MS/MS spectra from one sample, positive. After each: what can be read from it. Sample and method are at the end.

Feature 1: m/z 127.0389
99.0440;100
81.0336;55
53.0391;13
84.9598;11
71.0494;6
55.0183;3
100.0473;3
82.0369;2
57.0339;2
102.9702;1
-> The ion is C6H7O3+. Confidence 1.00. RT = 4.4 min

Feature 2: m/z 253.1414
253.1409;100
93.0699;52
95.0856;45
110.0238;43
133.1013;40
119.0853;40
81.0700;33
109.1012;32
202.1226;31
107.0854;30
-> The ion is C12H22NaO4+. Another ion of the same compound would help confirm this. Confidence 0.91. RT = 4.4 min

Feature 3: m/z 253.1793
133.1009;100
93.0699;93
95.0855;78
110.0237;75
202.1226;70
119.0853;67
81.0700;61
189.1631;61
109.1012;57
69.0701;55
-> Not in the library, but it fragments like FA 18:3;O offset by -42.0470 = -C3H6. 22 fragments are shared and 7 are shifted. Likely C15H24O3, observed as [M+H]+. The scaffold is a hypothesis. RT = 4.4 min

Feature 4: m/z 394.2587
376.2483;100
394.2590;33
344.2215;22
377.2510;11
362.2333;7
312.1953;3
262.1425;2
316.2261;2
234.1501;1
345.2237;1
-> Likely formula C22H35NO5 ([M+H]+, ion C22H36NO5+). Likely class: Prenol lipids. Confidence 0.99. RT = 4.5 min

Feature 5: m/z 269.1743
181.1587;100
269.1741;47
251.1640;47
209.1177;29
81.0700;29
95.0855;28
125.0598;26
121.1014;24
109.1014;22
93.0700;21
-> The ion is C15H25O4+. Confidence 0.99. RT = 4.5 min

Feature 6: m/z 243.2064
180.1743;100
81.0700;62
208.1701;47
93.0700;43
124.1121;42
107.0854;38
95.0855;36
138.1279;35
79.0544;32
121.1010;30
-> Likely formula C13H23NO2 ([M+NH4]+, ion C13H27N2O2+). Confidence 0.73. RT = 4.5 min.
Structure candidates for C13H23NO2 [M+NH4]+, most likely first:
12-cyanododecanoic acid, N#CCCCCCCCCCCCC(=O)O, p=0.32
none of these, p=0.68

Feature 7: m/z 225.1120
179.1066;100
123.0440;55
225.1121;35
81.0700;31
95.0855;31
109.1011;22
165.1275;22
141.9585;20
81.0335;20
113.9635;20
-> Likely formula C12H16O4 ([M+H]+, ion C12H17O4+). Confidence 0.98. RT = 4.5 min.
Structure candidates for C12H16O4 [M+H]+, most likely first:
Olivetolcarboxylic acid, CCCCCc1cc(O)cc(O)c1C(=O)O, p=0.12
2-hydroxy-5-butoxyphenylacetic acid, CCCCOc1ccc(O)c(CC(=O)O)c1, p=0.09
none of these, p=0.79

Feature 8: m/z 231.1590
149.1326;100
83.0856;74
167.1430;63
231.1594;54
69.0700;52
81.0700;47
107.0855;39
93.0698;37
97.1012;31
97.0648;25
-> Tentative: Dodecanedioic acid (C12H22O4, [M+H]+), O=C(O)CCCCCCCCCCC(=O)O, or a close isomer. The spectrum does not place double bonds or branches. Class: Lipids and lipid-like molecules > Fatty Acyls. RT = 4.5 min

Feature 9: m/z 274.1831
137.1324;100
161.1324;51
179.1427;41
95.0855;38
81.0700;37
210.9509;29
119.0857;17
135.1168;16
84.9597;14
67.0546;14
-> The ion is C14H28NO2S+. Confidence 0.96. RT = 4.6 min

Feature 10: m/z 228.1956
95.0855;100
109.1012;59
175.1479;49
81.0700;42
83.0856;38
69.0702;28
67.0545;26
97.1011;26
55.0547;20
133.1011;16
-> The ion is C13H26NO2+. Likely class: Fatty Acyls. Confidence 1.00. RT = 4.6 min

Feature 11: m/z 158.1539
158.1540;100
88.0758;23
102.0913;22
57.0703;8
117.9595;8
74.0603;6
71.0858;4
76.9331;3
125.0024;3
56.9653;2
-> Likely formula C9H19NO ([M+H]+, ion C9H20NO+). Confidence 0.94. RT = 4.6 min

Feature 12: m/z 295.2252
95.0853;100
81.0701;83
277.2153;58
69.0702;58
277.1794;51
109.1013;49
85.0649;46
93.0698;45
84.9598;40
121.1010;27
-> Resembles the [M+H]+ spectrum of FA 18:2;O (m/z 297.2424); the precursor differs by -H2. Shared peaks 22, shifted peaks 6. Ion C18H31O3+, neutral C18H30O3. The scaffold is a hypothesis. RT = 4.6 min

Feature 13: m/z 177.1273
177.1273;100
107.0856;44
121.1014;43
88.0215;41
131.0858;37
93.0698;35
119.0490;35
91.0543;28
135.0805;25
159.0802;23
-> The ion is C12H17O+. Confidence 1.00. RT = 4.7 min

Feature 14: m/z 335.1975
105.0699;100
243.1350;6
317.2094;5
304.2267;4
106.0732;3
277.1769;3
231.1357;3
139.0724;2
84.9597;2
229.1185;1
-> Likely formula C19H22N6 ([M+H]+, ion C19H23N6+). Confidence 0.97. RT = 4.7 min.
Structure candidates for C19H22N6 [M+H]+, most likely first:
2-N,4-N-bis(2-phenylethyl)-1,3,5-triazine-2,4,6-triamine, Nc1nc(NCCc2ccccc2)nc(NCCc2ccccc2)n1, p=0.05
Cc1ccccc1CNc1nc(N)nc(NCc2ccccc2C)n1 (in silico), p=0.05
Cc1ccc(CNc2nc(N)nc(NCc3ccc(C)cc3)n2)cc1 (in silico), p=0.03
none of these, p=0.87

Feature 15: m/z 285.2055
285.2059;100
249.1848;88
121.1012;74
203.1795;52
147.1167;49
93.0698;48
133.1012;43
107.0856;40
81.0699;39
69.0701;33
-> The ion is C16H29O4+. Confidence 1.00. RT = 4.8 min

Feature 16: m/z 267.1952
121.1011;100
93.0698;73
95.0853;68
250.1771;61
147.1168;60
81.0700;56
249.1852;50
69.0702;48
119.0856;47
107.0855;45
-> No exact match. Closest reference: FA 18:2;O3 ([M+H-2H2O]+ 293.2111), shifted by -26.0157 (-C2H2). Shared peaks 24, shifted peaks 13. Ion formula C16H27O3+. The link is tentative. RT = 4.8 min

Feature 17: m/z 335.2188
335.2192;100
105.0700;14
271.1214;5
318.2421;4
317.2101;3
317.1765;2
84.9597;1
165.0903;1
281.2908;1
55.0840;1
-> Likely formula C18H32O4 ([M+Na]+, ion C18H32NaO4+). Confidence 0.92. RT = 4.8 min

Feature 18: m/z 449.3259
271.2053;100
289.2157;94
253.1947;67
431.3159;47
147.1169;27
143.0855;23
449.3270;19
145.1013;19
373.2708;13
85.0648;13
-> The ion is C27H45O5+. Likely class: Steroids and steroid derivatives. Confidence 1.00. RT = 4.8 min

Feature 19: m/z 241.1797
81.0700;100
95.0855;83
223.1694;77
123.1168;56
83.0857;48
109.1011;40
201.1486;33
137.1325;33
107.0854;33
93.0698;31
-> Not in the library, but it fragments like FA 18:2;O offset by -56.0626 = -C4H8. (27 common, 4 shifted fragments) Likely C14H24O3, observed as [M+H]+. Treat the relationship as a lead only. RT = 4.8 min

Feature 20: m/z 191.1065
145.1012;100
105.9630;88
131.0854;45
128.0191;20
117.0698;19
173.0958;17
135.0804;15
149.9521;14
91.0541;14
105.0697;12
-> The ion is C12H15O2+. Confidence 0.94. RT = 4.8 min.
Structure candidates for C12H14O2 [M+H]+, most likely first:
Butylphthalide, CCCCC1OC(=O)c2ccccc21, p=0.12
none of these, p=0.88

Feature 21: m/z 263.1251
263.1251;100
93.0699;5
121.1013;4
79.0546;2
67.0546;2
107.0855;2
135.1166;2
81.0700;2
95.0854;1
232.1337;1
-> The ion is C13H20NaO4+. Another ion of the same compound would help confirm this. Confidence 0.97. RT = 4.8 min

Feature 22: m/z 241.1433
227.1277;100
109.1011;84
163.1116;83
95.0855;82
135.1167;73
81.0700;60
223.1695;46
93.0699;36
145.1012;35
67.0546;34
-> Likely formula C13H20O4 ([M+H]+, ion C13H21O4+). Confidence 0.94. RT = 4.8 min

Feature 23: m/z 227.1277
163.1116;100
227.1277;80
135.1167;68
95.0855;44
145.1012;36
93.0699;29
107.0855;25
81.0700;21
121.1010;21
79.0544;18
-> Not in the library, but it fragments like Dodecanedioic acid (O=C(O)CCCCCCCCCCC(=O)O) offset by -4.0313 = -H4. 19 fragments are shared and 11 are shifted. Ion C12H19O4+, neutral C12H18O4. The link is tentative. Possibly an in-source product of scan 22. RT = 4.9 min

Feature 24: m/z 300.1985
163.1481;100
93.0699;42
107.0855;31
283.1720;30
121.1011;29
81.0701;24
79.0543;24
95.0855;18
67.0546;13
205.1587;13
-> The ion is C16H30NO2S+. Confidence 0.93. RT = 4.9 min

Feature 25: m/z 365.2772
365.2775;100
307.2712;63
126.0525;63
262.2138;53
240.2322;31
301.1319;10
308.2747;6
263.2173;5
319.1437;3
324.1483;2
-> Lauramidopropyl betaine, CCCCCCCCCCCC(=O)NCCC[N+](C)(C)CC(=O)[O-] or a close isomer (C19H38N2O3, [M+Na]+). Likely class: Carboxylic acids and derivatives. Confidence 0.93. RT = 4.9 min.
Structure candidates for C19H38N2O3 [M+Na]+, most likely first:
Lauramidopropyl betaine, CCCCCCCCCCCC(=O)NCCC[N+](C)(C)CC(=O)[O-], p=0.93
none of these, p=0.07

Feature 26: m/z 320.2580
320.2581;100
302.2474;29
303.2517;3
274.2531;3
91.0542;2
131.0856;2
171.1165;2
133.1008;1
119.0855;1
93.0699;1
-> Likely formula C20H33NO2 ([M+H]+, ion C20H34NO2+). Confidence 0.94. RT = 4.9 min

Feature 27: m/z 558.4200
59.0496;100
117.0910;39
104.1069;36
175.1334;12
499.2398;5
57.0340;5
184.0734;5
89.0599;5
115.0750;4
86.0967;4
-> The ion is C27H60NO10+. Likely class: Organooxygen compounds. Confidence 0.96. RT = 5.0 min

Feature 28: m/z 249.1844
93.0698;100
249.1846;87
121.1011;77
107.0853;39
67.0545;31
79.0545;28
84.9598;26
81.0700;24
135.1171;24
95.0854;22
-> The ion is C16H25O2+. Confidence 1.00. RT = 5.0 min

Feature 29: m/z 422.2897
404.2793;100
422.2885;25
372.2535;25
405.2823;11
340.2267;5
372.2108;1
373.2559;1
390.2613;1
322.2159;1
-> Likely formula C24H39NO5 ([M+H]+, ion C24H40NO5+). Likely class: Prenol lipids. Confidence 0.99. RT = 5.0 min

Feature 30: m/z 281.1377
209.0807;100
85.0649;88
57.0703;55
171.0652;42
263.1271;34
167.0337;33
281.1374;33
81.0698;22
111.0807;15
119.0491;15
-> The ion is C15H21O5+. Confidence 1.00. RT = 5.0 min

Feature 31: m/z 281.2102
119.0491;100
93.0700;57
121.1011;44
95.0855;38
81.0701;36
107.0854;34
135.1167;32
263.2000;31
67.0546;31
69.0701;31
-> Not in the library, but it fragments like FA 18:3;O offset by -14.0157 = -CH2. 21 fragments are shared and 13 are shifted. That gives C17H28O3 ([M+H]+). Likely change: one CH2 fewer (demethylated form or lower homolog). The link is tentative. RT = 5.1 min

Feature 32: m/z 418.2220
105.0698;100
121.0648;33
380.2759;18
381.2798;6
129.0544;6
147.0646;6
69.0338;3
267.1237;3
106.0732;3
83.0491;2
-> Best formula C22H29N5O2 as [M+Na]+; not identified further. RT = 5.1 min

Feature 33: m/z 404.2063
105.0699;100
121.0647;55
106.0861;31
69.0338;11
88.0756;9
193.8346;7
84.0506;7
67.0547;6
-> The ion is C22H30NO6+. Confidence 1.00. RT = 5.1 min

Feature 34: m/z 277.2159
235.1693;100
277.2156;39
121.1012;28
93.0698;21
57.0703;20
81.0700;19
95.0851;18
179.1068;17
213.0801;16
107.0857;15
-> The ion is C18H29O2+. Confidence 1.00. RT = 5.1 min

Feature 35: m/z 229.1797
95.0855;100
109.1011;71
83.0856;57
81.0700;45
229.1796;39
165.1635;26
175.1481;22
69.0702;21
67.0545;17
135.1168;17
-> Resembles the [M+H-H2O]+ spectrum of Dodecanedioic acid (O=C(O)CCCCCCCCCCC(=O)O, m/z 213.1485); the precursor differs by +CH4. (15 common, 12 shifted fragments) That gives C13H25O3+. Treat the relationship as a lead only. RT = 5.1 min

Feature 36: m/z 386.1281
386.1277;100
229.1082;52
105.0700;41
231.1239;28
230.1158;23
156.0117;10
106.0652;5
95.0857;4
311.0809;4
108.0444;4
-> Likely formula C18H19N5O3S ([M+H]+, ion C18H20N5O3S+). Confidence 0.95. RT = 5.2 min

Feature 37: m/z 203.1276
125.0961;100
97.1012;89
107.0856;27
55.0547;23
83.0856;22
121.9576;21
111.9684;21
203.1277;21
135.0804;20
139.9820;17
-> Level 3: related to the [M+H]+ ion of Azelaic acid, O=C(O)CCCCCCCC(=O)O, with +CH2 (+14.0157 Da). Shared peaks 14, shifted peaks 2. Ion C10H19O4+, neutral C10H18O4. The formula is firmer than the structure. RT = 5.2 min

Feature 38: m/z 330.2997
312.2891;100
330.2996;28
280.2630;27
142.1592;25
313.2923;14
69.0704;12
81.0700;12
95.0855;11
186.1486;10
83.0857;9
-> Likely formula C19H39NO3 ([M+H]+, ion C19H40NO3+). Confidence 0.89. RT = 5.2 min.
Structure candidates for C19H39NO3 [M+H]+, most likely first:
CCCCCCCCC(N)C(O)CCCCCCCC(=O)OC (in silico), p=0.06
methyl 9-amino-10-hydroxyoctadecanoate, CCCCCCCCC(O)C(N)CCCCCCCC(=O)OC, p=0.06
none of these, p=0.88

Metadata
Source: Mus musculus
Mass spectrometer: Q Exactive
Study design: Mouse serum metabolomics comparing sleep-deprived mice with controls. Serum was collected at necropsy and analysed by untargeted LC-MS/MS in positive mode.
Sample: strain: C57BL/6N; extract: methanol-water (4:1); material: serum; treatment: sleep deprivation; method: C18 reverse phase, positive mode, Q Exactive
Project: ONR Primary - plasma
